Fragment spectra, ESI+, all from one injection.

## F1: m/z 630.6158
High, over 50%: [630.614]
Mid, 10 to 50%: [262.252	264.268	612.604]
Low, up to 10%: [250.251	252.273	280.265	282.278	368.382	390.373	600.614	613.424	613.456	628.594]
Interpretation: Fragments are those of a ceramide. Mass fits Cer 42:2;O2, C42H81NO3, as [M+H-H2O]+. Retention time: 579 s.

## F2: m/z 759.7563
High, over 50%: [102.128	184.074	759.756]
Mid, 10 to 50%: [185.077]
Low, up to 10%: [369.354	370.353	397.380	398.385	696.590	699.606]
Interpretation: Unassigned. Retention time: 561 s.

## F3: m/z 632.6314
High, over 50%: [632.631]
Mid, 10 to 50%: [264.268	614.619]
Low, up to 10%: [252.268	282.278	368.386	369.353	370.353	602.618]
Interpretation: The ion is C42H82NO2+. Retention time: 537 s.

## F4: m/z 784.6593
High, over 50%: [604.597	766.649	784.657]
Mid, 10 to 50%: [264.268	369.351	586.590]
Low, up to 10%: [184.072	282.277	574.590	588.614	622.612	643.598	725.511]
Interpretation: C46H90NO8+ fits the precursor and fragments; [M+H]+ of C46H89NO8. Structure not assigned. Retention time: 477 s.

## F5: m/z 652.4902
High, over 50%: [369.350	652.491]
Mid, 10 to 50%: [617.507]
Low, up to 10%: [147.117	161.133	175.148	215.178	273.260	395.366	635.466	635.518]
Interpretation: Likely formula C41H62O5 ([M+NH4]+, ion C41H66NO5+). Class: Steroids and steroid derivatives. Retention time: 385 s.

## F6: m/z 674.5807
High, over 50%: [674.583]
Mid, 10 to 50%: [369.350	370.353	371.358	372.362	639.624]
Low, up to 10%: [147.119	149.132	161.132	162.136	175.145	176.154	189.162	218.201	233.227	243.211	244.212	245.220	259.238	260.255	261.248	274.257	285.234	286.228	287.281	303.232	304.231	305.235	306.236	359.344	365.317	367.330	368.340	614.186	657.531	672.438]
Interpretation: Level 4: C46H76NO2+. Retention time: 551 s.

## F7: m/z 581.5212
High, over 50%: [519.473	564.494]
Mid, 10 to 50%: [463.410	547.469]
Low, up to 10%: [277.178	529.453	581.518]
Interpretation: Precursor ion composition C35H69N2O4+; no structure assigned. Retention time: 372 s.

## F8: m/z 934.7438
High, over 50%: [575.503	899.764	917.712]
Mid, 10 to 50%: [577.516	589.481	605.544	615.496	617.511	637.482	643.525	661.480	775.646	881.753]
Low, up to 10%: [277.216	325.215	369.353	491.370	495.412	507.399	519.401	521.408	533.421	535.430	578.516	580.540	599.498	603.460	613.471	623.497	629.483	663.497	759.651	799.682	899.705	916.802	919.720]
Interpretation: The ion is C57H101NNaO7+. This ion alone may not settle the call. Retention time: 550 s.

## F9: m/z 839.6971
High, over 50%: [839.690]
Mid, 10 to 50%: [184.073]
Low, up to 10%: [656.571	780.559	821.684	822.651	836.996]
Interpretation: SM 44:3;O2, C49H95N2O6P, [M+H]+; sphingomyelin by its class-specific fragments. Retention time: 478 s.

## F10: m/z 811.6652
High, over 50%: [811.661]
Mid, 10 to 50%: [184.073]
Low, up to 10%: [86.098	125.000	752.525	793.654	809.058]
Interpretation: [M+H]+ of SM 42:3;O2, C47H91N2O6P (rule-based lipid annotation). Retention time: 439 s.

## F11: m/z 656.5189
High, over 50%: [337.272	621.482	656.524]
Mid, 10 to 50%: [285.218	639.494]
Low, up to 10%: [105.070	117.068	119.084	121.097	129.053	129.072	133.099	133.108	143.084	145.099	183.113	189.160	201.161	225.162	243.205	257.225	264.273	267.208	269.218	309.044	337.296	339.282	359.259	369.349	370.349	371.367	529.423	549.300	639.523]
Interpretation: [M+NH4]+ of DG 18:2_20:5, C41H66O5 (rule-based lipid annotation). Retention time: 415 s.

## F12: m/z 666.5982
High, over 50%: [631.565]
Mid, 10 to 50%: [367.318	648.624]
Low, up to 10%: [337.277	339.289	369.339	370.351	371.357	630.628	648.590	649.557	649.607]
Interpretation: The ion is C41H80NO5+. Class: Glycerolipids. Retention time: 515 s.

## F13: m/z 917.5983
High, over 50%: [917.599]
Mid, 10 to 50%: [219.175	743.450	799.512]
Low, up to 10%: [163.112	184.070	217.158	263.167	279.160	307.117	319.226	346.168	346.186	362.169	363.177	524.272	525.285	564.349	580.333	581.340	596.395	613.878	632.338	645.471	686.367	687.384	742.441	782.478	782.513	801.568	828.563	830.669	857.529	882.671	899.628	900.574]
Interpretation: Unassigned. Retention time: 371 s.

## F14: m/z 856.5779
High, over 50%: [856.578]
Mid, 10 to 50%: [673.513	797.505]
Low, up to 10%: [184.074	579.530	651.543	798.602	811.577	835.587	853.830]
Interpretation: Likely formula C48H84NO8P ([M+Na]+, ion C48H84NNaO8P+). Class: Glycerophospholipids. Retention time: 411 s.

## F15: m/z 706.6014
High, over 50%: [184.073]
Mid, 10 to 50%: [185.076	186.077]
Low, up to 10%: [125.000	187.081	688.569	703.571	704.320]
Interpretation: Unknown. Retention time: 350 s.

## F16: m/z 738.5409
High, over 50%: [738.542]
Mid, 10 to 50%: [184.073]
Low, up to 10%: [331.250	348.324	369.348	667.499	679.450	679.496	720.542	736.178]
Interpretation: [M+H]+ of PC O-34:5, C42H76NO7P (rule-based lipid annotation). Retention time: 342 s.

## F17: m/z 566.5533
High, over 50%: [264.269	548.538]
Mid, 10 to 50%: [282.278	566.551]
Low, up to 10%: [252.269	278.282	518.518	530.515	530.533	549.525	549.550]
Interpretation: Likely formula C36H71NO3 ([M+H]+, ion C36H72NO3+). Retention time: 450 s.

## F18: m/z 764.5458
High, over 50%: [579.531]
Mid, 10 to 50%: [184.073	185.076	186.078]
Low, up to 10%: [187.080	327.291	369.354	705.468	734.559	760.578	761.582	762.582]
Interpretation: [M+H]+ of PS 34:0, C40H78NO10P. Retention time: 401 s.

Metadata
Organism: Rattus norvegicus
Study design: Plasma metabolomics of high and low capacity running rats fed ad libitum or calorie restricted (40%) for one year. Animals were sampled fed or fasted. The aim is to link caloric restriction effects to intrinsic oxidative capacity.
Time: 52 weeks of diet
Genotype: low capacity runner
Method: reversed phase LC-QTOF
Feeding state: Fast
Treatment: caloric restriction 40%
Material: plasma
Data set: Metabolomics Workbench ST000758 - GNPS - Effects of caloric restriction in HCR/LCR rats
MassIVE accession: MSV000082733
